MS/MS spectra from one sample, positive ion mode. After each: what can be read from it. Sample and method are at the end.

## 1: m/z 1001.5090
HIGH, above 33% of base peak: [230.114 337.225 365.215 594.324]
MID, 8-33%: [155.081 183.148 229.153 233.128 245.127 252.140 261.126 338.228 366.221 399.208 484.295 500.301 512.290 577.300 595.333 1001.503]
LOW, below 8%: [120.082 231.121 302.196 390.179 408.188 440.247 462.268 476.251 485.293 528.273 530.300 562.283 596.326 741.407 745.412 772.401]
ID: C50H69N10O12+; most likely C50H68N10O12 as [M+H]+. No structure assigned. Elutes at 170 s.
Peak formulas, by exact mass: 1001.503 = C50H69N10O12+ (precursor) | 155.081 = C7H11N2O2+ | 120.082 = C8H10N+
Candidates for C50H68N10O12 [M+H]+, with the chance of each: CCC(C)C(NC(=O)C1CCCN1C(=O)CNC(=O)C1CCCN1C(=O)C(Cc1ccccc1)NC(=O)C1CCCN1C(=O)C(N)Cc1ccc(O)cc1)C(=O)N1CCCC1C(=O)NC(CC(N)=O)C(=O)O 48% | other 52%

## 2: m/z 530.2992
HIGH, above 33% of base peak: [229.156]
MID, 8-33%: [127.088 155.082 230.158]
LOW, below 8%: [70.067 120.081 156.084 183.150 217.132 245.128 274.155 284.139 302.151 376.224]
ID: C27H40N5O6+; most likely C27H39N5O6 as [M+H]+. No structure assigned. Class: Polypeptides. Elutes at 171 s.
Peak formulas, by exact mass: 284.139 = C16H18N3O2+ | 155.082 = C7H11N2O2+ | 127.088 = C6H11N2O+
Candidates for C27H39N5O6 [M+H]+, with the chance of each: CCC(C)C(NC(=O)C1CCCN1C(=O)C(Cc1ccccc1)NC(=O)C1CCCN1C(=O)CN)C(=O)O 49% | CC(C)CC(NC(=O)C1CCCN1C(=O)C(Cc1ccccc1)NC(=O)C1CCCN1C(=O)CN)C(=O)O 21% | other 30%

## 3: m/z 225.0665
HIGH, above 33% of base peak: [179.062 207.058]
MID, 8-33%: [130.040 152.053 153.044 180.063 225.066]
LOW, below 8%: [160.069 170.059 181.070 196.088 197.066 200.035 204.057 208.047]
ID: phenazine-1-carboxylic acid, O=C(O)c1cccc2nc3ccccc3nc12; C13H8N2O2, [M+H]+. No standard was run. Class: Diazanaphthalenes. Elutes at 178 s.
Peak formulas, by exact mass: 225.066 = C13H9N2O2+ (precursor) | 207.058 = C13H7N2O+ loss of H2O | 179.062 = C12H7N2+ loss of CH2O2 | 170.059 = C11H8NO+ loss of C2HNO
Candidates for C13H8N2O2 [M+H]+, with the chance of each: phenazine-1-carboxylic acid, O=C(O)c1cccc2nc3ccccc3nc12 93% | other 7%

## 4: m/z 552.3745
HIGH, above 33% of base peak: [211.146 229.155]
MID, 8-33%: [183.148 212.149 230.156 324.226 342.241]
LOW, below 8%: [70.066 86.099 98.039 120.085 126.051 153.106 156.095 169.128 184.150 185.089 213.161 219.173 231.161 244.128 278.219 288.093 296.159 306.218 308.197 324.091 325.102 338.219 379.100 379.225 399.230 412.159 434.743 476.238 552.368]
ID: C28H50N5O6+; most likely C28H49N5O6 as [M+H]+. No structure assigned. Elutes at 182 s.
Peak formulas, by exact mass: 306.218 = C17H28N3O2+ | 229.155 = C11H21N2O3+ | 183.148 = C10H19N2O+ | 70.066 = C4H8N+
Candidates for C28H49N5O6 [M+H]+, with the chance of each: CC(C)CC(N)C(=O)N1CCCC1C(=O)NC(CC(C)C)C(=O)N1CCCC1C(=O)NC(CC(C)C)C(=O)O 33% | CCC(C)C(N)C(=O)N1CCCC1C(=O)NC(C(=O)N1CCCC1C(=O)NC(C(=O)O)C(C)CC)C(C)CC (in silico) 10% | other 57%

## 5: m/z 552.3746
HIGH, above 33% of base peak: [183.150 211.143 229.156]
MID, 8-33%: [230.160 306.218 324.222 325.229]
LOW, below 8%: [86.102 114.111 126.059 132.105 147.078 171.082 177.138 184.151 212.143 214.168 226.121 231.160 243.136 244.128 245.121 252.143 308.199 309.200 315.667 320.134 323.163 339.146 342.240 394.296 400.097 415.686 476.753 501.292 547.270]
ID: C28H50N5O6+; most likely C28H49N5O6 as [M+H]+. No structure assigned. Elutes at 184 s.
Peak formulas, by exact mass: 324.222 = C12H30N5O5+ | 306.218 = C17H28N3O2+ | 212.143 = C15H18N+ | 183.150 = C10H19N2O+ | 147.078 = C5H11N2O3+
Candidates for C28H49N5O6 [M+H]+, with the chance of each: CC(C)CC(N)C(=O)N1CCCC1C(=O)NC(CC(C)C)C(=O)N1CCCC1C(=O)NC(CC(C)C)C(=O)O 17% | CCC(C)C(N)C(=O)N1CCCC1C(=O)NC(C(=O)N1CCCC1C(=O)NC(C(=O)O)C(C)CC)C(C)CC (in silico) 16% | other 67%

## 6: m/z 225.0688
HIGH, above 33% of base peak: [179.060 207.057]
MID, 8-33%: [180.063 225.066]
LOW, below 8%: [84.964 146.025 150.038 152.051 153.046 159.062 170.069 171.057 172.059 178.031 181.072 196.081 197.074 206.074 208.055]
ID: phenazine-1-carboxylic acid, O=C(O)c1cccc2nc3ccccc3nc12; C13H8N2O2, [M+H]+. No standard was run. Class: Diazanaphthalenes. Elutes at 184 s.
Peak formulas, by exact mass: 225.066 = C13H9N2O2+ (precursor) | 207.057 = C13H7N2O+ loss of H2O | 179.060 = C12H7N2+ loss of CH2O2 | 152.051 = C11H6N+ loss of C2H3NO2
Candidates for C13H8N2O2 [M+H]+, with the chance of each: phenazine-1-carboxylic acid, O=C(O)c1cccc2nc3ccccc3nc12 94% | other 6%

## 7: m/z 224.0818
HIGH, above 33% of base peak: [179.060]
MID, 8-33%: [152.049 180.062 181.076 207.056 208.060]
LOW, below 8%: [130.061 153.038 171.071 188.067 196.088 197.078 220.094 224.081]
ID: phenazine-1-carboxamide, NC(=O)c1cccc2nc3ccccc3nc12; C13H9N3O, [M+H]+. No standard was run. Elutes at 186 s.
Peak formulas, by exact mass: 224.081 = C13H10N3O+ (precursor) | 207.056 = C13H7N2O+ loss of NH3 | 181.076 = C12H9N2+ loss of HNCO | 179.060 = C12H7N2+ loss of CH3NO | 152.049 = C11H6N+ loss of C2H4N2O
Candidates for C13H9N3O [M+H]+, with the chance of each: phenazine-1-carboxamide, NC(=O)c1cccc2nc3ccccc3nc12 92% | other 8%

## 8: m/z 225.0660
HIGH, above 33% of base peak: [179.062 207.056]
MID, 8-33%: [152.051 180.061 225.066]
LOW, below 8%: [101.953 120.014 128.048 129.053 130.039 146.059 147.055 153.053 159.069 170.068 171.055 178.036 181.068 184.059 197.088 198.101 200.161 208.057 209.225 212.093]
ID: phenazine-1-carboxylic acid, O=C(O)c1cccc2nc3ccccc3nc12; C13H8N2O2, [M+H]+. No standard was run. Class: Diazanaphthalenes. Elutes at 200 s.
Peak formulas, by exact mass: 225.066 = C13H9N2O2+ (precursor) | 207.056 = C13H7N2O+ loss of H2O | 179.062 = C12H7N2+ loss of CH2O2 | 171.055 = C10H7N2O+ loss of C3H2O | 152.051 = C11H6N+ loss of C2H3NO2
Candidates for C13H8N2O2 [M+H]+, with the chance of each: phenazine-1-carboxylic acid, O=C(O)c1cccc2nc3ccccc3nc12 92% | other 8%

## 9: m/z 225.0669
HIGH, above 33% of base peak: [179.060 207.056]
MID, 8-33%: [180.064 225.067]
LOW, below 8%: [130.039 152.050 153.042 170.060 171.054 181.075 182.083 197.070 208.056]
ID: phenazine-1-carboxylic acid, O=C(O)c1cccc2nc3ccccc3nc12; C13H8N2O2, [M+H]+. No standard was run. Class: Diazanaphthalenes. Elutes at 204 s.
Peak formulas, by exact mass: 225.067 = C13H9N2O2+ (precursor) | 207.056 = C13H7N2O+ loss of H2O | 197.070 = C12H9N2O+ loss of CO | 179.060 = C12H7N2+ loss of CH2O2 | 170.060 = C11H8NO+ loss of C2HNO | 152.050 = C11H6N+ loss of C2H3NO2
Candidates for C13H8N2O2 [M+H]+, with the chance of each: phenazine-1-carboxylic acid, O=C(O)c1cccc2nc3ccccc3nc12 95% | other 5%

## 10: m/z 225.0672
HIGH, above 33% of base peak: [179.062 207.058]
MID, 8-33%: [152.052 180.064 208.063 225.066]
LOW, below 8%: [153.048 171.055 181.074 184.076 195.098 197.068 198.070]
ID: phenazine-1-carboxylic acid, O=C(O)c1cccc2nc3ccccc3nc12; C13H8N2O2, [M+H]+. No standard was run. Class: Diazanaphthalenes. Elutes at 209 s.
Peak formulas, by exact mass: 225.066 = C13H9N2O2+ (precursor) | 179.062 = C12H7N2+ loss of CH2O2
Candidates for C13H8N2O2 [M+H]+, with the chance of each: phenazine-1-carboxylic acid, O=C(O)c1cccc2nc3ccccc3nc12 95% | other 5%

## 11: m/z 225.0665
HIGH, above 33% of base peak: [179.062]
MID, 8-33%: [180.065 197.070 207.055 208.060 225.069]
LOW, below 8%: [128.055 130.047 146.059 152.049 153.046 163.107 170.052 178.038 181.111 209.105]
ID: phenazine-1-carboxylic acid, O=C(O)c1cccc2nc3ccccc3nc12; C13H8N2O2, [M+H]+. No standard was run. Elutes at 211 s.
Peak formulas, by exact mass: 207.055 = C13H7N2O+ loss of H2O | 197.070 = C12H9N2O+ loss of CO | 179.062 = C12H7N2+ loss of CH2O2 | 152.049 = C11H6N+ loss of C2H3NO2
Candidates for C13H8N2O2 [M+H]+, with the chance of each: phenazine-1-carboxylic acid, O=C(O)c1cccc2nc3ccccc3nc12 94% | other 6%

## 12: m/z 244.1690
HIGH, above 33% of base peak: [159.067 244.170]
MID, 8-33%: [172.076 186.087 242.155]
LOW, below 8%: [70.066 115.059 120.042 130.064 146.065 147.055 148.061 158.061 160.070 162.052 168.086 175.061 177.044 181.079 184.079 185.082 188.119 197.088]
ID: HHQ, CCCCCCCc1cc(=O)c2ccccc2[nH]1; C16H21NO, [M+H]+. No standard was run. Class: Quinolines and derivatives. Elutes at 221 s.
Peak formulas, by exact mass: 244.170 = C16H22NO+ (precursor) | 172.076 = C11H10NO+ loss of C5H12 | 130.064 = C9H8N+
Candidates for C16H21NO [M+H]+, with the chance of each: HHQ, CCCCCCCc1cc(=O)c2ccccc2[nH]1 94% | other 6%

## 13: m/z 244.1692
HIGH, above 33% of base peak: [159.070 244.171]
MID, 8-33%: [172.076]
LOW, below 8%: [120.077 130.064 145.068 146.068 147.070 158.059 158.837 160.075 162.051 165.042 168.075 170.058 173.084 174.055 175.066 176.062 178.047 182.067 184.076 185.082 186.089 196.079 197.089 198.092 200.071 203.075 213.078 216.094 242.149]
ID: HHQ, CCCCCCCc1cc(=O)c2ccccc2[nH]1; C16H21NO, [M+H]+. No standard was run. Elutes at 223 s.
Peak formulas, by exact mass: 244.171 = C16H22NO+ (precursor) | 186.089 = C12H12NO+ loss of C4H10 | 172.076 = C11H10NO+ loss of C5H12 | 158.059 = C10H8NO+ loss of C6H14 | 130.064 = C9H8N+
Candidates for C16H21NO [M+H]+, with the chance of each: HHQ, CCCCCCCc1cc(=O)c2ccccc2[nH]1 94% | other 6%

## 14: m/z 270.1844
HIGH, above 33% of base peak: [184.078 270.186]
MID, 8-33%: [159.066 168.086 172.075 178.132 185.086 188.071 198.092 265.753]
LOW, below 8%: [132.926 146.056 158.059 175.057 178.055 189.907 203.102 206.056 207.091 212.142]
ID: Composition C18H24NO+; not identified further. Elutes at 224 s.
Peak formulas, by exact mass: 270.186 = C18H24NO+ (precursor) | 212.142 = C15H18N+ loss of C3H6O | 198.092 = C13H12NO+ loss of C5H12 | 184.078 = C12H10NO+ loss of C6H14 | 172.075 = C11H10NO+ loss of C7H14 | 158.059 = C10H8NO+

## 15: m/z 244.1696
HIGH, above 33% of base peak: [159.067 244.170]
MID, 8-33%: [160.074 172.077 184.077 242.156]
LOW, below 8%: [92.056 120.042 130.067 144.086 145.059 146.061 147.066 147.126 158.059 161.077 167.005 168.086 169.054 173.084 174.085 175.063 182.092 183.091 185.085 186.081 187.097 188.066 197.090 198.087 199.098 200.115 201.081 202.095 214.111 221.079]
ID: HHQ, CCCCCCCc1cc(=O)c2ccccc2[nH]1; C16H21NO, [M+H]+. No standard was run. Elutes at 227 s.
Peak formulas, by exact mass: 244.170 = C16H22NO+ (precursor) | 172.077 = C11H10NO+ loss of C5H12 | 146.061 = C9H8NO+ loss of C7H14 | 130.067 = C9H8N+
Candidates for C16H21NO [M+H]+, with the chance of each: HHQ, CCCCCCCc1cc(=O)c2ccccc2[nH]1 93% | other 7%

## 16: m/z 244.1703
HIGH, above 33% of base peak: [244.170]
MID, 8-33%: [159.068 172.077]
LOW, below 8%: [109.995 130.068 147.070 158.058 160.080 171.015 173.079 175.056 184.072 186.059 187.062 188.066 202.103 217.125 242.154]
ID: HHQ, CCCCCCCc1cc(=O)c2ccccc2[nH]1; C16H21NO, [M+H]+. No standard was run. Class: Quinolines and derivatives. Elutes at 236 s.
Peak formulas, by exact mass: 244.170 = C16H22NO+ (precursor) | 172.077 = C11H10NO+ loss of C5H12 | 158.058 = C10H8NO+ loss of C6H14
Candidates for C16H21NO [M+H]+, with the chance of each: HHQ, CCCCCCCc1cc(=O)c2ccccc2[nH]1 92% | other 8%

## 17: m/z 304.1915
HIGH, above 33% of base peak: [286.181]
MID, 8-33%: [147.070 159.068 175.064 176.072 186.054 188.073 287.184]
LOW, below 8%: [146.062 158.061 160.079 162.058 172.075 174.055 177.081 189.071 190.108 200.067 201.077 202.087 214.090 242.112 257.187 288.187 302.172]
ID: Composition C18H26NO3+; not identified further. Class: Quinolines and derivatives. Elutes at 240 s.
Peak formulas, by exact mass: 286.181 = C18H24NO2+ loss of H2O | 188.073 = C11H10NO2+ | 176.072 = C10H10NO2+ | 174.055 = C10H8NO2+ | 158.061 = C10H8NO+

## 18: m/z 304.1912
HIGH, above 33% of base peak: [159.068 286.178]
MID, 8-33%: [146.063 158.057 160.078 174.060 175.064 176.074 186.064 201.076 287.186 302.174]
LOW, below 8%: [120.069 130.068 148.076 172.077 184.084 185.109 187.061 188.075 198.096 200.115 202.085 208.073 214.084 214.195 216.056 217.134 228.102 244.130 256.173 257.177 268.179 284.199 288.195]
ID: Composition C18H26NO3+; not identified further. Elutes at 242 s.
Peak formulas, by exact mass: 286.178 = C18H24NO2+ loss of H2O | 202.085 = C12H12NO2+ | 172.077 = C11H10NO+ | 148.076 = C9H10NO+

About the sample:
Organism or sample type: Pseudomonas aeruginosa
MS platform: microTOF LC
Preparation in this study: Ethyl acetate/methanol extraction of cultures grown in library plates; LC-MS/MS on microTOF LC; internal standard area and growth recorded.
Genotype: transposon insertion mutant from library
Extract: ethyl acetate/methanol
Strain: PA14
Title: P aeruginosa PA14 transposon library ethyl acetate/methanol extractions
Keywords: proteomics
